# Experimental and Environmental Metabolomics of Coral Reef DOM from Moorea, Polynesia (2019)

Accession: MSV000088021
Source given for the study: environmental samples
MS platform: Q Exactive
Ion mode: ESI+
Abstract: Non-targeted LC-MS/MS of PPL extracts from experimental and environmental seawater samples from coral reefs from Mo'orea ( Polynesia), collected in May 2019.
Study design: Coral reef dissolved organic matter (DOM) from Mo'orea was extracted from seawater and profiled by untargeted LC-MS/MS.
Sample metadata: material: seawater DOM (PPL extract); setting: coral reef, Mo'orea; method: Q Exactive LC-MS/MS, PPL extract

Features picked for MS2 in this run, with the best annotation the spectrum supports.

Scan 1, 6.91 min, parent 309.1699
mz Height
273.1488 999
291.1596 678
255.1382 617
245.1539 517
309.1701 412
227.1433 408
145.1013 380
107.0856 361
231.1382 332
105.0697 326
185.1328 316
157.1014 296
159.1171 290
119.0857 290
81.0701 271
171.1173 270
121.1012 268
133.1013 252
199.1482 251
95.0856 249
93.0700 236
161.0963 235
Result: C17H25O5+; most likely C17H24O5 as [M+H]+. No structure assigned.
Annotated peaks: m/z 309.1701 C17H25O5+ (precursor); m/z 291.1596 C17H23O4+ (H2O lost); m/z 273.1488 C17H21O3+ (2 H2O lost); m/z 255.1382 C17H19O2+ (3 H2O lost); m/z 245.1539 C16H21O2+ (CH2O2 + H2O lost); m/z 231.1382 C15H19O2+ (C2H6O3 lost); m/z 227.1433 C16H19O+ (CH6O4 lost); m/z 199.1482 C15H19+; m/z 185.1328 C14H17+; m/z 171.1173 C13H15+; m/z 161.0963 C11H13O+; m/z 159.1171 C12H15+; m/z 157.1014 C12H13+; m/z 145.1013 C11H13+; m/z 133.1013 C10H13+; m/z 121.1012 C9H13+; m/z 119.0857 C9H11+; m/z 107.0856 C8H11+; m/z 105.0697 C8H9+; m/z 95.0856 C7H11+; m/z 93.0700 C7H9+; m/z 81.0701 C6H9+

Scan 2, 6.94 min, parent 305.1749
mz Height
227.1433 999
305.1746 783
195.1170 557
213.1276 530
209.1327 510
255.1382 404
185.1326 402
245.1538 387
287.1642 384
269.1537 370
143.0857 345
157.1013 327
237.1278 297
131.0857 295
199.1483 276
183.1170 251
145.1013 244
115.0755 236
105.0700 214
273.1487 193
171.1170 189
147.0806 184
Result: Ion formula C18H25O4+; adduct and structure open.
Annotated peaks: m/z 305.1746 C18H25O4+ (precursor); m/z 287.1642 C18H23O3+ (H2O lost); m/z 273.1487 C17H21O3+ (CH4O lost); m/z 269.1537 C18H21O2+ (2 H2O lost); m/z 255.1382 C17H19O2+ (CH6O2 lost); m/z 245.1538 C16H21O2+ (C2H4O2 lost); m/z 237.1278 C17H17O+ (CH8O3 lost); m/z 227.1433 C16H19O+ (C2H6O3 lost); m/z 213.1276 C15H17O+ (C3H8O3 lost); m/z 209.1327 C16H17+ (C2H8O4 lost); m/z 199.1483 C15H19+; m/z 195.1170 C15H15+; m/z 185.1326 C14H17+; m/z 183.1170 C14H15+; m/z 171.1170 C13H15+; m/z 157.1013 C12H13+; m/z 147.0806 C10H11O+; m/z 145.1013 C11H13+; m/z 143.0857 C11H11+; m/z 131.0857 C10H11+; m/z 115.0755 C6H11O2+; m/z 105.0700 C8H9+

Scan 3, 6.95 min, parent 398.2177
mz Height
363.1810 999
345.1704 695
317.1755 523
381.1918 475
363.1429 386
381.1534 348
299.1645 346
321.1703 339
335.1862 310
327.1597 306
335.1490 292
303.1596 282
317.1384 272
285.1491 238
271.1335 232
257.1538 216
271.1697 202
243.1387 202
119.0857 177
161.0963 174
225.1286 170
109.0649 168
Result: C20H32NO7+; most likely C20H28O7 as [M+NH4]+. No structure assigned.
Annotated peaks: m/z 381.1918 C20H29O7+ (NH3 lost); m/z 363.1810 C20H27O6+ (H2O + NH3 lost); m/z 345.1704 C20H25O5+ (2 H2O + NH3 lost); m/z 335.1862 C19H27O5+ (CH5NO2 lost); m/z 335.1490 C18H23O6+ (C2H9NO lost); m/z 327.1597 C20H23O4+ (H9NO3 lost); m/z 321.1703 C18H25O5+ (C2H7NO2 lost); m/z 317.1755 C19H25O4+ (CH7NO3 lost); m/z 317.1384 C18H21O5+ (C2H11NO2 lost); m/z 303.1596 C18H23O4+ (C2H9NO3 lost); m/z 299.1645 C19H23O3+ (CH9NO4 lost); m/z 285.1491 C18H21O3+; m/z 271.1697 C18H23O2+; m/z 271.1335 C17H19O3+; m/z 257.1538 C17H21O2+; m/z 161.0963 C11H13O+; m/z 119.0857 C9H11+; m/z 109.0649 C7H9O+

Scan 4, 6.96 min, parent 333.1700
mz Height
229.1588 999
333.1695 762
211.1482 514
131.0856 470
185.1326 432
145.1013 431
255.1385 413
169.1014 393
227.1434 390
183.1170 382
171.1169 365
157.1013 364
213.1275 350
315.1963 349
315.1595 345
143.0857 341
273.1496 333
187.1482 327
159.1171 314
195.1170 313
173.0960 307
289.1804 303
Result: Ion formula C19H25O5+; adduct and structure open.
Annotated peaks: m/z 333.1695 C19H25O5+ (precursor); m/z 315.1595 C19H23O4+ (H2O lost); m/z 289.1804 C18H25O3+ (CO2 lost); m/z 273.1496 C17H21O3+ (C2H4O2 lost); m/z 255.1385 C17H19O2+ (C2H6O3 lost); m/z 229.1588 C16H21O+; m/z 227.1434 C16H19O+; m/z 213.1275 C15H17O+; m/z 211.1482 C16H19+; m/z 195.1170 C15H15+; m/z 187.1482 C14H19+; m/z 185.1326 C14H17+; m/z 183.1170 C14H15+; m/z 173.0960 C12H13O+; m/z 171.1169 C13H15+; m/z 169.1014 C13H13+; m/z 159.1171 C12H15+; m/z 157.1013 C12H13+; m/z 145.1013 C11H13+; m/z 143.0857 C11H11+; m/z 131.0856 C10H11+

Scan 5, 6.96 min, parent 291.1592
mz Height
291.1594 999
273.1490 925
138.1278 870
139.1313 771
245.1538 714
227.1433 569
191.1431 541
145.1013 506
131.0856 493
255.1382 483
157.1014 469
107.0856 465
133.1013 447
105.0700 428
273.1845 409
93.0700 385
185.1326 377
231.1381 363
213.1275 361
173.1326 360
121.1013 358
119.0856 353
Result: Ion formula C17H23O4+; adduct and structure open.
Annotated peaks: m/z 291.1594 C17H23O4+ (precursor); m/z 273.1490 C17H21O3+ (H2O lost); m/z 255.1382 C17H19O2+ (2 H2O lost); m/z 245.1538 C16H21O2+ (CH2O2 lost); m/z 231.1381 C15H19O2+ (C2H4O2 lost); m/z 227.1433 C16H19O+ (CH2O2 + H2O lost); m/z 213.1275 C15H17O+ (C2H6O3 lost); m/z 191.1431 C13H19O+; m/z 185.1326 C14H17+; m/z 173.1326 C13H17+; m/z 157.1014 C12H13+; m/z 145.1013 C11H13+; m/z 133.1013 C10H13+; m/z 131.0856 C10H11+; m/z 121.1013 C9H13+; m/z 119.0856 C9H11+; m/z 107.0856 C8H11+; m/z 105.0700 C8H9+; m/z 93.0700 C7H9+

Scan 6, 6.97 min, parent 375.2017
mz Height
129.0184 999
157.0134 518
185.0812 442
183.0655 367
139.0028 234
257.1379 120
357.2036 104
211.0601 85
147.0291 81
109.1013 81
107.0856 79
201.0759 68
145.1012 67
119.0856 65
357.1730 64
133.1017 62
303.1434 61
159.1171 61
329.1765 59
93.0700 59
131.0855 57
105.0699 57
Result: C18H31O8+; most likely C18H30O8 as [M+H]+. No structure assigned. Likely class: Carboxylic acids and derivatives.
Annotated peaks: m/z 303.1434 C14H23O7+ (C4H8O lost); m/z 257.1379 C13H21O5+; m/z 201.0759 C9H13O5+; m/z 185.0812 C9H13O4+; m/z 183.0655 C9H11O4+; m/z 159.1171 C12H15+; m/z 157.0134 C6H5O5+; m/z 147.0291 C5H7O5+; m/z 145.1012 C11H13+; m/z 133.1017 C10H13+; m/z 131.0855 C10H11+; m/z 129.0184 C5H5O4+; m/z 119.0856 C9H11+; m/z 109.1013 C8H13+; m/z 107.0856 C8H11+; m/z 105.0699 C8H9+; m/z 93.0700 C7H9+

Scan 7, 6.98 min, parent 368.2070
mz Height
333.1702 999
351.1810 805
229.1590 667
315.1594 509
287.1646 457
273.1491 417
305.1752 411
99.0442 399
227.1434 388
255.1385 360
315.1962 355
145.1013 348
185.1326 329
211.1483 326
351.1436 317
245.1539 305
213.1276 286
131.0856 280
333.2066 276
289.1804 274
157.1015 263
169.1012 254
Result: C19H30NO6+; most likely C19H26O6 as [M+NH4]+. No structure assigned.
Annotated peaks: m/z 351.1810 C19H27O6+ (NH3 lost); m/z 333.1702 C19H25O5+ (H2O + NH3 lost); m/z 315.1594 C19H23O4+ (2 H2O + NH3 lost); m/z 305.1752 C18H25O4+ (CH5NO2 lost); m/z 289.1804 C18H25O3+ (CH5NO3 lost); m/z 287.1646 C18H23O3+ (CH7NO3 lost); m/z 273.1491 C17H21O3+ (C2H9NO3 lost); m/z 255.1385 C17H19O2+; m/z 245.1539 C16H21O2+; m/z 229.1590 C16H21O+; m/z 227.1434 C16H19O+; m/z 211.1483 C16H19+; m/z 185.1326 C14H17+; m/z 169.1012 C13H13+; m/z 157.1015 C12H13+; m/z 145.1013 C11H13+; m/z 131.0856 C10H11+; m/z 99.0442 C5H7O2+

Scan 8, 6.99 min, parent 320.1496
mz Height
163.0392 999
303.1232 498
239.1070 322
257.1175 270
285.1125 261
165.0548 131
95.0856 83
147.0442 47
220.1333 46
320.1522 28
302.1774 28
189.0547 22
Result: C17H22NO5+; most likely C17H18O5 as [M+NH4]+. No structure assigned.
Annotated peaks: m/z 320.1522 C17H22NO5+ (precursor); m/z 303.1232 C17H19O5+ (NH3 lost); m/z 285.1125 C17H17O4+ (H2O + NH3 lost); m/z 257.1175 C16H17O3+ (CH5NO2 lost); m/z 239.1070 C16H15O2+ (CH7NO3 lost); m/z 220.1333 C13H18NO2+; m/z 165.0548 C9H9O3+; m/z 163.0392 C9H7O3+; m/z 147.0442 C9H7O2+; m/z 95.0856 C7H11+

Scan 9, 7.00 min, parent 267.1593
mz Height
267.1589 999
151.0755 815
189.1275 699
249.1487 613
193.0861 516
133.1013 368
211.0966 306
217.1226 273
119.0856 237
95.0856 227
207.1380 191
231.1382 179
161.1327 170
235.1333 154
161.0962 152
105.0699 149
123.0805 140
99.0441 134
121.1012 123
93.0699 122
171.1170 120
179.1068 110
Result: Ion formula C15H23O4+; adduct and structure open.
Annotated peaks: m/z 267.1589 C15H23O4+ (precursor); m/z 249.1487 C15H21O3+ (H2O lost); m/z 235.1333 C14H19O3+ (CH4O lost); m/z 231.1382 C15H19O2+ (2 H2O lost); m/z 217.1226 C14H17O2+ (CH6O2 lost); m/z 211.0966 C11H15O4+ (C4H8 lost); m/z 207.1380 C13H19O2+ (C2H4O2 lost); m/z 193.0861 C11H13O3+ (C4H10O lost); m/z 189.1275 C13H17O+ (C2H6O3 lost); m/z 179.1068 C11H15O2+ (C4H8O2 lost); m/z 171.1170 C13H15+ (C2H8O4 lost); m/z 161.1327 C12H17+; m/z 161.0962 C11H13O+; m/z 151.0755 C9H11O2+; m/z 133.1013 C10H13+; m/z 123.0805 C8H11O+; m/z 121.1012 C9H13+; m/z 119.0856 C9H11+; m/z 105.0699 C8H9+; m/z 99.0441 C5H7O2+; m/z 95.0856 C7H11+; m/z 93.0699 C7H9+

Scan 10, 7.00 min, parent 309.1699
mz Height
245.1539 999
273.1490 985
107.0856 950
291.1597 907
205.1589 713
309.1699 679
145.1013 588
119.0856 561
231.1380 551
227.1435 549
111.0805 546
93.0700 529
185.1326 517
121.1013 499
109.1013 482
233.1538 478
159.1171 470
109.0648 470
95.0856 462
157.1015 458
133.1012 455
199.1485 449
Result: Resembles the [M+H]+ spectrum of 6,7-bis(hydroxymethyl)-4,9a-dimethyl-2,7,8,9-tetrahydro-1H-benzo[7]annulen-3-one (CC1=C2C=C(CO)C(CO)CCC2(C)CCC1=O, m/z 251.1642); the precursor differs by +C2H2O2. That gives C17H24O5 ([M+H]+). Treat the relationship as a lead only.
Annotated peaks: m/z 309.1699 C17H25O5+ (precursor); m/z 291.1597 C17H23O4+ (H2O lost); m/z 273.1490 C17H21O3+ (2 H2O lost); m/z 245.1539 C16H21O2+ (CH2O2 + H2O lost); m/z 233.1538 C15H21O2+ (C2H4O3 lost); m/z 231.1380 C15H19O2+ (C2H6O3 lost); m/z 205.1589 C14H21O+; m/z 185.1326 C14H17+; m/z 159.1171 C12H15+; m/z 157.1015 C12H13+; m/z 145.1013 C11H13+; m/z 133.1012 C10H13+; m/z 121.1013 C9H13+; m/z 119.0856 C9H11+; m/z 111.0805 C7H11O+; m/z 109.1013 C8H13+; m/z 109.0648 C7H9O+; m/z 107.0856 C8H11+; m/z 95.0856 C7H11+; m/z 93.0700 C7H9+

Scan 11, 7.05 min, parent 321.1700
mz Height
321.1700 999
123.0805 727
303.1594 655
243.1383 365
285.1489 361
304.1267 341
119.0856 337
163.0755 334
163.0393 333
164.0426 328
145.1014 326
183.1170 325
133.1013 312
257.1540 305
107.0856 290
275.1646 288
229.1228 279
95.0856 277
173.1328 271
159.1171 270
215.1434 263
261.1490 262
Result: C18H25O5+; most likely C18H24O5 as [M+H]+. No structure assigned.
Annotated peaks: m/z 321.1700 C18H25O5+ (precursor); m/z 303.1594 C18H23O4+ (H2O lost); m/z 285.1489 C18H21O3+ (2 H2O lost); m/z 275.1646 C17H23O3+ (CH2O2 lost); m/z 261.1490 C16H21O3+ (C2H4O2 lost); m/z 257.1540 C17H21O2+ (CH2O2 + H2O lost); m/z 243.1383 C16H19O2+ (C2H6O3 lost); m/z 229.1228 C15H17O2+ (C3H8O3 lost); m/z 215.1434 C15H19O+; m/z 183.1170 C14H15+; m/z 173.1328 C13H17+; m/z 163.0755 C10H11O2+; m/z 163.0393 C9H7O3+; m/z 159.1171 C12H15+; m/z 145.1014 C11H13+; m/z 133.1013 C10H13+; m/z 123.0805 C8H11O+; m/z 119.0856 C9H11+; m/z 107.0856 C8H11+; m/z 95.0856 C7H11+

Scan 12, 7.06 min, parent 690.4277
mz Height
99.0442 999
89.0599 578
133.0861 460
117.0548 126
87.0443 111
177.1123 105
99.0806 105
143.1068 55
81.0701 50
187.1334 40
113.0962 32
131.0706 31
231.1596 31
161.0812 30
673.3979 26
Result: C31H64NO15+; most likely C31H60O15 as [M+NH4]+. No structure assigned.
Ranked candidates for C31H60O15 [M+NH4]+: C#CCOCCOCCOCCOCCOCCOCCOCCOCCOCCOCCOCCOCCOCCOCCO: 0.19; C=CC(=O)OCCOCCOCCOCCOCCOCCOCCOCCOCCOCCOCCOCCOCCOCC: 0.06; other: 0.75
Annotated peaks: m/z 187.1334 C10H19O3+; m/z 177.1123 C8H17O4+; m/z 143.1068 C8H15O2+; m/z 133.0861 C6H13O3+; m/z 117.0548 C5H9O3+; m/z 99.0806 C6H11O+; m/z 99.0442 C5H7O2+; m/z 89.0599 C4H9O2+; m/z 87.0443 C4H7O2+; m/z 81.0701 C6H9+

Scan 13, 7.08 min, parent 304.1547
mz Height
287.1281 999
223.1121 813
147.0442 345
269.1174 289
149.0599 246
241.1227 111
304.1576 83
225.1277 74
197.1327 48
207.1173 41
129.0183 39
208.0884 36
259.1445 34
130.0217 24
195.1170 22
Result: C17H22NO4+; most likely C17H18O4 as [M+NH4]+. No structure assigned.
Annotated peaks: m/z 304.1576 C17H22NO4+ (precursor); m/z 287.1281 C17H19O4+ (NH3 lost); m/z 269.1174 C17H17O3+ (H2O + NH3 lost); m/z 241.1227 C16H17O2+ (CH5NO2 lost); m/z 225.1277 C16H17O+ (CH5NO3 lost); m/z 223.1121 C16H15O+ (CH7NO3 lost); m/z 207.1173 C16H15+ (CH7NO4 lost); m/z 197.1327 C15H17+; m/z 149.0599 C9H9O2+; m/z 147.0442 C9H7O2+

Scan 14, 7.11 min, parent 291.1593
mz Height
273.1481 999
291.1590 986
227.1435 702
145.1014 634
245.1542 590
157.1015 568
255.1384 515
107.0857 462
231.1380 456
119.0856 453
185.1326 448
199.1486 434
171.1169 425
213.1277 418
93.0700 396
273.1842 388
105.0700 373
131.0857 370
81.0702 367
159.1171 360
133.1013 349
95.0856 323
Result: Ion formula C17H23O4+; adduct and structure open.
Annotated peaks: m/z 291.1590 C17H23O4+ (precursor); m/z 273.1481 C17H21O3+ (H2O lost); m/z 255.1384 C17H19O2+ (2 H2O lost); m/z 245.1542 C16H21O2+ (CH2O2 lost); m/z 231.1380 C15H19O2+ (C2H4O2 lost); m/z 227.1435 C16H19O+ (CH2O2 + H2O lost); m/z 213.1277 C15H17O+ (C2H6O3 lost); m/z 199.1486 C15H19+ (C2H4O4 lost); m/z 185.1326 C14H17+; m/z 171.1169 C13H15+; m/z 159.1171 C12H15+; m/z 157.1015 C12H13+; m/z 145.1014 C11H13+; m/z 133.1013 C10H13+; m/z 131.0857 C10H11+; m/z 119.0856 C9H11+; m/z 107.0857 C8H11+; m/z 105.0700 C8H9+; m/z 95.0856 C7H11+; m/z 93.0700 C7H9+; m/z 81.0702 C6H9+

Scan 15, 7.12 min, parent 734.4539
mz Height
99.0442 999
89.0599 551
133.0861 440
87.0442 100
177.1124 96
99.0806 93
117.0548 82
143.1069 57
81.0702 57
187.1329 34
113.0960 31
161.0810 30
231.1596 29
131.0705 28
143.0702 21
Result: C33H68NO16+; most likely C33H64O16 as [M+NH4]+. No structure assigned.
Annotated peaks: m/z 177.1124 C8H17O4+; m/z 143.1069 C8H15O2+; m/z 133.0861 C6H13O3+; m/z 117.0548 C5H9O3+; m/z 99.0806 C6H11O+; m/z 99.0442 C5H7O2+; m/z 89.0599 C4H9O2+; m/z 87.0442 C4H7O2+; m/z 81.0702 C6H9+

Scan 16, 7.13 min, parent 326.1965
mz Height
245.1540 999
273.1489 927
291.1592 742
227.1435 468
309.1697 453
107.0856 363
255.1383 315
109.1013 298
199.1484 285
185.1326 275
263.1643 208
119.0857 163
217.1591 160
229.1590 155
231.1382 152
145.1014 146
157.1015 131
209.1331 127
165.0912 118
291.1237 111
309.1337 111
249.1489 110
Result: C17H28NO5+; most likely C17H24O5 as [M+NH4]+. No structure assigned.
Annotated peaks: m/z 309.1697 C17H25O5+ (NH3 lost); m/z 291.1592 C17H23O4+ (H2O + NH3 lost); m/z 273.1489 C17H21O3+ (2 H2O + NH3 lost); m/z 263.1643 C16H23O3+ (CH5NO2 lost); m/z 255.1383 C17H19O2+ (H9NO3 lost); m/z 249.1489 C15H21O3+ (C2H7NO2 lost); m/z 245.1540 C16H21O2+ (CH7NO3 lost); m/z 231.1382 C15H19O2+ (C2H9NO3 lost); m/z 229.1590 C16H21O+ (CH7NO4 lost); m/z 227.1435 C16H19O+ (CH9NO4 lost); m/z 217.1591 C15H21O+; m/z 209.1331 C16H17+; m/z 199.1484 C15H19+; m/z 185.1326 C14H17+; m/z 165.0912 C10H13O2+; m/z 157.1015 C12H13+; m/z 145.1014 C11H13+; m/z 119.0857 C9H11+; m/z 109.1013 C8H13+; m/z 107.0856 C8H11+

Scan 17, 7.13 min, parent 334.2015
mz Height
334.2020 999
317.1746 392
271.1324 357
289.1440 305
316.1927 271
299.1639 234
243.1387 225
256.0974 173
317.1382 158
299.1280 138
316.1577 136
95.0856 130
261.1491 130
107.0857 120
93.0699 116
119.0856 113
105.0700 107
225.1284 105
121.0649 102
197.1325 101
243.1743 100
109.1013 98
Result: Ion formula C19H28NO4+; adduct and structure open.
Annotated peaks: m/z 334.2020 C19H28NO4+ (precursor); m/z 317.1746 C19H25O4+ (NH3 lost); m/z 299.1639 C19H23O3+ (H2O + NH3 lost); m/z 289.1440 C17H21O4+ (C2H7N lost); m/z 271.1324 C17H19O3+ (C2H9NO lost); m/z 261.1491 C16H21O3+ (C3H7NO lost); m/z 243.1743 C17H23O+ (C2H5NO3 lost); m/z 243.1387 C16H19O2+ (C3H9NO2 lost); m/z 225.1284 C16H17O+; m/z 197.1325 C15H17+; m/z 121.0649 C8H9O+; m/z 119.0856 C9H11+; m/z 109.1013 C8H13+; m/z 107.0857 C8H11+; m/z 105.0700 C8H9+; m/z 95.0856 C7H11+; m/z 93.0699 C7H9+

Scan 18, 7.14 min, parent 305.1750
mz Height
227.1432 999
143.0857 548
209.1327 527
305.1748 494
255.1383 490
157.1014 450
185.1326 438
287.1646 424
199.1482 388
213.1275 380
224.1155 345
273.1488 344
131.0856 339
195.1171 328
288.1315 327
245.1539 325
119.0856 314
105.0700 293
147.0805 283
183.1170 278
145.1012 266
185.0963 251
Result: Ion formula C18H25O4+; adduct and structure open.
Annotated peaks: m/z 305.1748 C18H25O4+ (precursor); m/z 287.1646 C18H23O3+ (H2O lost); m/z 273.1488 C17H21O3+ (CH4O lost); m/z 255.1383 C17H19O2+ (CH6O2 lost); m/z 245.1539 C16H21O2+ (C2H4O2 lost); m/z 227.1432 C16H19O+ (C2H6O3 lost); m/z 213.1275 C15H17O+ (C3H8O3 lost); m/z 209.1327 C16H17+ (C2H8O4 lost); m/z 199.1482 C15H19+; m/z 195.1171 C15H15+; m/z 185.1326 C14H17+; m/z 185.0963 C13H13O+; m/z 183.1170 C14H15+; m/z 157.1014 C12H13+; m/z 147.0805 C10H11O+; m/z 145.1012 C11H13+; m/z 143.0857 C11H11+; m/z 131.0856 C10H11+; m/z 119.0856 C9H11+; m/z 105.0700 C8H9+

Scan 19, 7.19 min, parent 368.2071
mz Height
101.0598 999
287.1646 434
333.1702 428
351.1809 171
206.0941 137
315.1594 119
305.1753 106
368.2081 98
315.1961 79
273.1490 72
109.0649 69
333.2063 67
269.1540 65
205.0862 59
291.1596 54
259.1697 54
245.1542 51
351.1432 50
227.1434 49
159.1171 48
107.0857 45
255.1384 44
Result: C19H30NO6+; most likely C19H26O6 as [M+NH4]+. No structure assigned.
Annotated peaks: m/z 368.2081 C19H30NO6+ (precursor); m/z 351.1809 C19H27O6+ (NH3 lost); m/z 333.1702 C19H25O5+ (H2O + NH3 lost); m/z 315.1594 C19H23O4+ (2 H2O + NH3 lost); m/z 305.1753 C18H25O4+ (CH5NO2 lost); m/z 291.1596 C17H23O4+ (C2H7NO2 lost); m/z 287.1646 C18H23O3+ (CH7NO3 lost); m/z 273.1490 C17H21O3+ (C2H9NO3 lost); m/z 269.1540 C18H21O2+ (CH9NO4 lost); m/z 259.1697 C17H23O2+; m/z 255.1384 C17H19O2+; m/z 245.1542 C16H21O2+; m/z 227.1434 C16H19O+; m/z 206.0941 C12H14O3+•; m/z 205.0862 C12H13O3+; m/z 159.1171 C12H15+; m/z 109.0649 C7H9O+; m/z 107.0857 C8H11+; m/z 101.0598 C5H9O2+

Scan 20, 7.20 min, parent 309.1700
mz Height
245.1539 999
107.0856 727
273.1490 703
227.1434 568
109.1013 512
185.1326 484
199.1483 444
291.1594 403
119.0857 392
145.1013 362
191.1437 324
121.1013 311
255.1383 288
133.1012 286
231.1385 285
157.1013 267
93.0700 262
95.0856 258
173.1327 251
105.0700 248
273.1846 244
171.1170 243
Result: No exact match. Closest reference: Burrodin, C=C1C(=O)OC2CC(C)C3C(O)CC(=O)C3(C)CC12 ([M+H]+ 265.1434), shifted by +44.0262 (+C2H4O). Likely C17H24O5, observed as [M+H]+. The formula is firmer than the structure.
Annotated peaks: m/z 291.1594 C17H23O4+ (H2O lost); m/z 273.1490 C17H21O3+ (2 H2O lost); m/z 255.1383 C17H19O2+ (3 H2O lost); m/z 245.1539 C16H21O2+ (CH2O2 + H2O lost); m/z 231.1385 C15H19O2+ (C2H6O3 lost); m/z 227.1434 C16H19O+ (CH6O4 lost); m/z 191.1437 C13H19O+; m/z 173.1327 C13H17+; m/z 157.1013 C12H13+; m/z 145.1013 C11H13+; m/z 133.1012 C10H13+; m/z 121.1013 C9H13+; m/z 119.0857 C9H11+; m/z 109.1013 C8H13+; m/z 107.0856 C8H11+; m/z 105.0700 C8H9+; m/z 95.0856 C7H11+; m/z 93.0700 C7H9+

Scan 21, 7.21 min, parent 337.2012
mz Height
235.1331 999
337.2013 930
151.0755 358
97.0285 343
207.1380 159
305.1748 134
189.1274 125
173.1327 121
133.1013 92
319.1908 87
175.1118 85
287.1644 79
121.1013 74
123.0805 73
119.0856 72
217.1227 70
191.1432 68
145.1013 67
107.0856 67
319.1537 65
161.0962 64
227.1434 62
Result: Ion formula C19H29O5+; adduct and structure open.
Annotated peaks: m/z 337.2013 C19H29O5+ (precursor); m/z 319.1908 C19H27O4+ (H2O lost); m/z 305.1748 C18H25O4+ (CH4O lost); m/z 287.1644 C18H23O3+ (CH6O2 lost); m/z 235.1331 C14H19O3+; m/z 227.1434 C16H19O+; m/z 217.1227 C14H17O2+; m/z 207.1380 C13H19O2+; m/z 191.1432 C13H19O+; m/z 189.1274 C13H17O+; m/z 175.1118 C12H15O+; m/z 173.1327 C13H17+; m/z 161.0962 C11H13O+; m/z 151.0755 C9H11O2+; m/z 145.1013 C11H13+; m/z 133.1013 C10H13+; m/z 123.0805 C8H11O+; m/z 121.1013 C9H13+; m/z 119.0856 C9H11+; m/z 107.0856 C8H11+; m/z 97.0285 C5H5O2+

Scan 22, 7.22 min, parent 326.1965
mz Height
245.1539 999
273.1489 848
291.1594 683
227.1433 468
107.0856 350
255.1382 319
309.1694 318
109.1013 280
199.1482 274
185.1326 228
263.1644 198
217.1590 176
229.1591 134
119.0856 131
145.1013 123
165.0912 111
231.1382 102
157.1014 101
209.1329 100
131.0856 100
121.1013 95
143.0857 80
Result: C17H28NO5+; most likely C17H24O5 as [M+NH4]+. No structure assigned.
Annotated peaks: m/z 309.1694 C17H25O5+ (NH3 lost); m/z 291.1594 C17H23O4+ (H2O + NH3 lost); m/z 273.1489 C17H21O3+ (2 H2O + NH3 lost); m/z 263.1644 C16H23O3+ (CH5NO2 lost); m/z 255.1382 C17H19O2+ (H9NO3 lost); m/z 245.1539 C16H21O2+ (CH7NO3 lost); m/z 231.1382 C15H19O2+ (C2H9NO3 lost); m/z 229.1591 C16H21O+ (CH7NO4 lost); m/z 227.1433 C16H19O+ (CH9NO4 lost); m/z 217.1590 C15H21O+; m/z 209.1329 C16H17+; m/z 199.1482 C15H19+; m/z 185.1326 C14H17+; m/z 165.0912 C10H13O2+; m/z 157.1014 C12H13+; m/z 145.1013 C11H13+; m/z 143.0857 C11H11+; m/z 131.0856 C10H11+; m/z 121.1013 C9H13+; m/z 119.0856 C9H11+; m/z 109.1013 C8H13+; m/z 107.0856 C8H11+

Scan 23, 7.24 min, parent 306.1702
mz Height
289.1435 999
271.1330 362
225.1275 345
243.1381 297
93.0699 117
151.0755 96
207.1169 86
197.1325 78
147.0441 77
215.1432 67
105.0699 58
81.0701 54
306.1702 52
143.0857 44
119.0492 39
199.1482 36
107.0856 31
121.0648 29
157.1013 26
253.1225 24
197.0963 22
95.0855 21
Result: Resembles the [M+NH4]+ spectrum of 11a-Hydroxy-4,4,9-trimethyl-9-vinyl-1,2,3,4,9,10,11,11a-octahydrodibenzo[c,e]oxepine-5,7-dione (C=CC1(C)C=C2C(=O)OC(=O)C3=C(CCCC3(C)C)C2(O)CC1, m/z 334.2013); the precursor differs by -C2H4. Formula C17H20O4, [M+NH4]+. The link is tentative.
Annotated peaks: m/z 306.1702 C17H24NO4+ (precursor); m/z 289.1435 C17H21O4+ (NH3 lost); m/z 271.1330 C17H19O3+ (H2O + NH3 lost); m/z 253.1225 C17H17O2+ (2 H2O + NH3 lost); m/z 243.1381 C16H19O2+ (CH5NO2 lost); m/z 225.1275 C16H17O+ (CH7NO3 lost); m/z 207.1169 C16H15+ (CH9NO4 lost); m/z 197.1325 C15H17+; m/z 197.0963 C14H13O+; m/z 157.1013 C12H13+; m/z 143.0857 C11H11+; m/z 107.0856 C8H11+; m/z 105.0699 C8H9+; m/z 93.0699 C7H9+

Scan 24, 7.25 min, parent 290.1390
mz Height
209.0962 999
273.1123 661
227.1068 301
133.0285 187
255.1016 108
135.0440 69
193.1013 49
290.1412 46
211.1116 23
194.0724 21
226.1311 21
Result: Ion formula C16H20NO4+; adduct and structure open.
Annotated peaks: m/z 290.1412 C16H20NO4+ (precursor); m/z 273.1123 C16H17O4+ (NH3 lost); m/z 255.1016 C16H15O3+ (H2O + NH3 lost); m/z 227.1068 C15H15O2+ (CH5NO2 lost); m/z 209.0962 C15H13O+ (CH7NO3 lost); m/z 193.1013 C15H13+ (CH7NO4 lost); m/z 135.0440 C8H7O2+; m/z 133.0285 C8H5O2+

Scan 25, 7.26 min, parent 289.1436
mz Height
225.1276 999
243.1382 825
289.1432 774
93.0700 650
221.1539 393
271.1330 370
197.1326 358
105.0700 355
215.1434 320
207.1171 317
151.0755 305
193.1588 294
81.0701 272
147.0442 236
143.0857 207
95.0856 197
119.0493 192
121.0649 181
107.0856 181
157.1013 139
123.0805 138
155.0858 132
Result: Ion formula C17H21O4+; adduct and structure open.
Annotated peaks: m/z 289.1432 C17H21O4+ (precursor); m/z 271.1330 C17H19O3+ (H2O lost); m/z 243.1382 C16H19O2+ (CH2O2 lost); m/z 225.1276 C16H17O+ (CH2O2 + H2O lost); m/z 215.1434 C15H19O+ (C2H2O3 lost); m/z 207.1171 C16H15+ (CH6O4 lost); m/z 197.1326 C15H17+ (C2H4O4 lost); m/z 157.1013 C12H13+; m/z 155.0858 C12H11+; m/z 151.0755 C9H11O2+; m/z 147.0442 C9H7O2+; m/z 143.0857 C11H11+; m/z 123.0805 C8H11O+; m/z 121.0649 C8H9O+; m/z 119.0493 C8H7O+; m/z 107.0856 C8H11+; m/z 105.0700 C8H9+; m/z 95.0856 C7H11+; m/z 93.0700 C7H9+; m/z 81.0701 C6H9+
